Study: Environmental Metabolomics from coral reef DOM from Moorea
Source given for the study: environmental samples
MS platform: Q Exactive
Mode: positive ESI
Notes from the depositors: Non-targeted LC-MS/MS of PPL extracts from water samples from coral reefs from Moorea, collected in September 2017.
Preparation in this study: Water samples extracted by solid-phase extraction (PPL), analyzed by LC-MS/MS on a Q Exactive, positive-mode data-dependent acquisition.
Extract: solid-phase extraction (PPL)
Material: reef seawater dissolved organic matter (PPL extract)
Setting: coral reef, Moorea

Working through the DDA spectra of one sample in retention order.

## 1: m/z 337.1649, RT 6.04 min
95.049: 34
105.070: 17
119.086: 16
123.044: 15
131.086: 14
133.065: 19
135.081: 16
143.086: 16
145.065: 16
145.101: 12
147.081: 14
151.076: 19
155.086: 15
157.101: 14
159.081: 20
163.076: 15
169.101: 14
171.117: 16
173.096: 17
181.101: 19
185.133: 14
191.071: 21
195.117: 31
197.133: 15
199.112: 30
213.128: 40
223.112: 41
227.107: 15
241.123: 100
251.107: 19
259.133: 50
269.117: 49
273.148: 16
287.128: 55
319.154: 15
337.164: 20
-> Ion formula C18H25O6+; adduct and structure open. Estimated probability 1.00.
Peak formulas, by exact mass: 337.164 C18H25O6+ precursor; 319.154 C18H23O5+; 287.128 C17H19O4+; 273.148 C17H21O3+; 269.117 C17H17O3+; 259.133 C16H19O3+; 251.107 C17H15O2+; 241.123 C16H17O2+; 227.107 C15H15O2+; 223.112 C16H15O+; 213.128 C15H17O+; 199.112 C14H15O+; 197.133 C15H17+; 195.117 C15H15+; 191.071 C11H11O3+; 185.133 C14H17+; 181.101 C14H13+; 173.096 C12H13O+; 171.117 C13H15+; 169.101 C13H13+; 163.076 C10H11O2+; 159.081 C11H11O+; 157.101 C12H13+; 155.086 C12H11+; 151.076 C9H11O2+; 147.081 C10H11O+; 145.065 C10H9O+; 143.086 C11H11+; 135.081 C9H11O+; 133.065 C9H9O+; 123.044 C7H7O2+; 119.086 C9H11+; 105.070 C8H9+; 95.049 C6H7O+

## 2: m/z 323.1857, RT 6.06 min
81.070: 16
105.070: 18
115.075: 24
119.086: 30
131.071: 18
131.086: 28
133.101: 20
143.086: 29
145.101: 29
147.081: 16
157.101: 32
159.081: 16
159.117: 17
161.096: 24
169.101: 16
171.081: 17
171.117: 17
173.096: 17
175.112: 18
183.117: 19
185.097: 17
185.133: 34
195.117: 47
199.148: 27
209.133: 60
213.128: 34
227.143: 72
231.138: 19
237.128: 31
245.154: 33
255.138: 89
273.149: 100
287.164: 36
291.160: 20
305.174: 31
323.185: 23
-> Ion formula C18H27O5+; adduct and structure open. Estimated probability 1.00.
Peak formulas, by exact mass: 323.185 C18H27O5+ precursor; 305.174 C18H25O4+; 291.160 C17H23O4+; 287.164 C18H23O3+; 273.149 C17H21O3+; 255.138 C17H19O2+; 245.154 C16H21O2+; 237.128 C17H17O+; 231.138 C15H19O2+; 227.143 C16H19O+; 213.128 C15H17O+; 209.133 C16H17+; 199.148 C15H19+; 195.117 C15H15+; 185.133 C14H17+; 175.112 C12H15O+; 173.096 C12H13O+; 171.117 C13H15+; 171.081 C12H11O+; 169.101 C13H13+; 161.096 C11H13O+; 159.117 C12H15+; 159.081 C11H11O+; 157.101 C12H13+; 147.081 C10H11O+; 143.086 C11H11+; 133.101 C10H13+; 131.071 C6H11O3+; 119.086 C9H11+; 115.075 C6H11O2+; 105.070 C8H9+; 81.070 C6H9+

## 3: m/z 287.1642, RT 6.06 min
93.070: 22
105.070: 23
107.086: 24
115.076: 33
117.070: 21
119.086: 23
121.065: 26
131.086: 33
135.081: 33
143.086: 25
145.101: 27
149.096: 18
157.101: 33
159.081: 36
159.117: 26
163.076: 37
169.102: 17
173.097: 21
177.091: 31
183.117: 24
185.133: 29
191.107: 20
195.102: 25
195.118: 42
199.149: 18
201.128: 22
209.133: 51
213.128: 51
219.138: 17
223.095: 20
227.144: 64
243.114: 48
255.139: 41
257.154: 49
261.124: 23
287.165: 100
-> Ion formula C18H23O3+; adduct and structure open. Estimated probability 1.00.
Peak formulas, by exact mass: 287.165 C18H23O3+ precursor; 257.154 C17H21O2+; 227.144 C16H19O+; 219.138 C14H19O2+; 213.128 C15H17O+; 209.133 C16H17+; 201.128 C14H17O+; 199.149 C15H19+; 195.118 C15H15+; 195.102 C11H15O3+; 191.107 C12H15O2+; 185.133 C14H17+; 183.117 C14H15+; 177.091 C11H13O2+; 173.097 C12H13O+; 169.102 C13H13+; 163.076 C10H11O2+; 159.117 C12H15+; 159.081 C11H11O+; 157.101 C12H13+; 149.096 C10H13O+; 143.086 C11H11+; 135.081 C9H11O+; 121.065 C8H9O+; 119.086 C9H11+; 117.070 C9H9+; 115.076 C6H11O2+; 107.086 C8H11+; 105.070 C8H9+; 93.070 C7H9+

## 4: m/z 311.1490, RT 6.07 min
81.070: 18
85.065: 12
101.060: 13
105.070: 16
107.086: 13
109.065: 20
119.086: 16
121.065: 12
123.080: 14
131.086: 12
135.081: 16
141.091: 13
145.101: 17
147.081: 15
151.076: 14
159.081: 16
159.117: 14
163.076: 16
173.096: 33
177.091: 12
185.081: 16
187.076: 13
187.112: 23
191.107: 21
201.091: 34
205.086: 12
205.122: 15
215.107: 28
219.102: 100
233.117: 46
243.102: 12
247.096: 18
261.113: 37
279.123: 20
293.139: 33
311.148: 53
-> Likely formula C16H22O6 ([M+H]+, ion C16H23O6+). Estimated probability 0.84.
Peak formulas, by exact mass: 311.148 C16H23O6+ precursor; 293.139 C16H21O5+; 279.123 C15H19O5+; 261.113 C15H17O4+; 247.096 C14H15O4+; 243.102 C15H15O3+; 233.117 C14H17O3+; 219.102 C13H15O3+; 215.107 C14H15O2+; 205.122 C13H17O2+; 205.086 C12H13O3+; 201.091 C13H13O2+; 191.107 C12H15O2+; 187.112 C13H15O+; 185.081 C9H13O4+; 177.091 C11H13O2+; 173.096 C12H13O+; 163.076 C10H11O2+; 159.117 C12H15+; 159.081 C11H11O+; 151.076 C9H11O2+; 147.081 C10H11O+; 141.091 C8H13O2+; 135.081 C9H11O+; 123.080 C8H11O+; 121.065 C8H9O+; 119.086 C9H11+; 109.065 C7H9O+; 107.086 C8H11+; 105.070 C8H9+; 101.060 C5H9O2+; 85.065 C5H9O+; 81.070 C6H9+

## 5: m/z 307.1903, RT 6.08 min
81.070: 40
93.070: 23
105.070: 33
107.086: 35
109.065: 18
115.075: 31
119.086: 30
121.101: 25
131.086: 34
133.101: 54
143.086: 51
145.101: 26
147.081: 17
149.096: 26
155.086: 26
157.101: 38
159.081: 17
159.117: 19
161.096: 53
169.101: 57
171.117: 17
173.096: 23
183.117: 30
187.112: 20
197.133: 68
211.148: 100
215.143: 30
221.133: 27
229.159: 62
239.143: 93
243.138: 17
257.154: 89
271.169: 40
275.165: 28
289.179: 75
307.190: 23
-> Ion formula C18H27O4+; adduct and structure open. Estimated probability 0.91.
Peak formulas, by exact mass: 307.190 C18H27O4+ precursor; 289.179 C18H25O3+; 275.165 C17H23O3+; 271.169 C18H23O2+; 257.154 C17H21O2+; 243.138 C16H19O2+; 239.143 C17H19O+; 229.159 C16H21O+; 221.133 C17H17+; 215.143 C15H19O+; 211.148 C16H19+; 197.133 C15H17+; 187.112 C13H15O+; 173.096 C12H13O+; 171.117 C13H15+; 161.096 C11H13O+; 159.117 C12H15+; 159.081 C11H11O+; 157.101 C12H13+; 155.086 C12H11+; 149.096 C10H13O+; 147.081 C10H11O+; 143.086 C11H11+; 133.101 C10H13+; 121.101 C9H13+; 119.086 C9H11+; 115.075 C6H11O2+; 109.065 C7H9O+; 107.086 C8H11+; 105.070 C8H9+; 93.070 C7H9+; 81.070 C6H9+

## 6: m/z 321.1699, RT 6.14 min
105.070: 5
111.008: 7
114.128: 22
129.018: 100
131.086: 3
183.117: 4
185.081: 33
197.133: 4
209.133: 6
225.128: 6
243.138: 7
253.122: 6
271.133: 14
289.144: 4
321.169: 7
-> Ion formula C18H25O5+; adduct and structure open. Estimated probability 0.97.
Peak formulas, by exact mass: 321.169 C18H25O5+ precursor; 289.144 C17H21O4+; 271.133 C17H19O3+; 253.122 C17H17O2+; 243.138 C16H19O2+; 225.128 C16H17O+; 209.133 C16H17+; 197.133 C15H17+; 185.081 C9H13O4+; 183.117 C14H15+; 129.018 C5H5O4+; 111.008 C5H3O3+; 105.070 C8H9+

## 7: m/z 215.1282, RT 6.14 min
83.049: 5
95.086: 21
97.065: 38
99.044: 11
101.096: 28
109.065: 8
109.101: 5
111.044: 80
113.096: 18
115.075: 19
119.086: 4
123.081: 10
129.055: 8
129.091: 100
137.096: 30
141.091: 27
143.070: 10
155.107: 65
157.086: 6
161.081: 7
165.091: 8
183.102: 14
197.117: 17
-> Ion formula C11H19O4+; adduct and structure open. Estimated probability 0.98.
Peak formulas, by exact mass: 197.117 C11H17O3+; 183.102 C10H15O3+; 165.091 C10H13O2+; 161.081 C7H13O4+; 157.086 C8H13O3+; 155.107 C9H15O2+; 143.070 C7H11O3+; 141.091 C8H13O2+; 137.096 C9H13O+; 129.091 C7H13O2+; 129.055 C6H9O3+; 123.081 C8H11O+; 115.075 C6H11O2+; 113.096 C7H13O+; 111.044 C6H7O2+; 109.101 C8H13+; 109.065 C7H9O+; 101.096 C6H13O+; 99.044 C5H7O2+; 97.065 C6H9O+; 95.086 C7H11+; 83.049 C5H7O+

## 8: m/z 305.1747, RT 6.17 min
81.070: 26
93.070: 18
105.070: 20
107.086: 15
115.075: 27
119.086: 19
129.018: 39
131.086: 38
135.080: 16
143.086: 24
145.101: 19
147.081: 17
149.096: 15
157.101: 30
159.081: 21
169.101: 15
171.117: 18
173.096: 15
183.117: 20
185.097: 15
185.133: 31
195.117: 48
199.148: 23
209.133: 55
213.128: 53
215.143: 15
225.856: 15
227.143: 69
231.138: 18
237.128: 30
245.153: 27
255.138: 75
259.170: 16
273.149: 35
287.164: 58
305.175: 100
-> Ion formula C18H25O4+; adduct and structure open. Estimated probability 1.00.
Peak formulas, by exact mass: 305.175 C18H25O4+ precursor; 287.164 C18H23O3+; 273.149 C17H21O3+; 259.170 C17H23O2+; 255.138 C17H19O2+; 245.153 C16H21O2+; 237.128 C17H17O+; 231.138 C15H19O2+; 227.143 C16H19O+; 215.143 C15H19O+; 213.128 C15H17O+; 209.133 C16H17+; 199.148 C15H19+; 195.117 C15H15+; 185.133 C14H17+; 185.097 C13H13O+; 183.117 C14H15+; 173.096 C12H13O+; 171.117 C13H15+; 169.101 C13H13+; 159.081 C11H11O+; 157.101 C12H13+; 149.096 C10H13O+; 147.081 C10H11O+; 143.086 C11H11+; 135.080 C9H11O+; 129.018 C5H5O4+; 119.086 C9H11+; 115.075 C6H11O2+; 107.086 C8H11+; 105.070 C8H9+; 93.070 C7H9+; 81.070 C6H9+
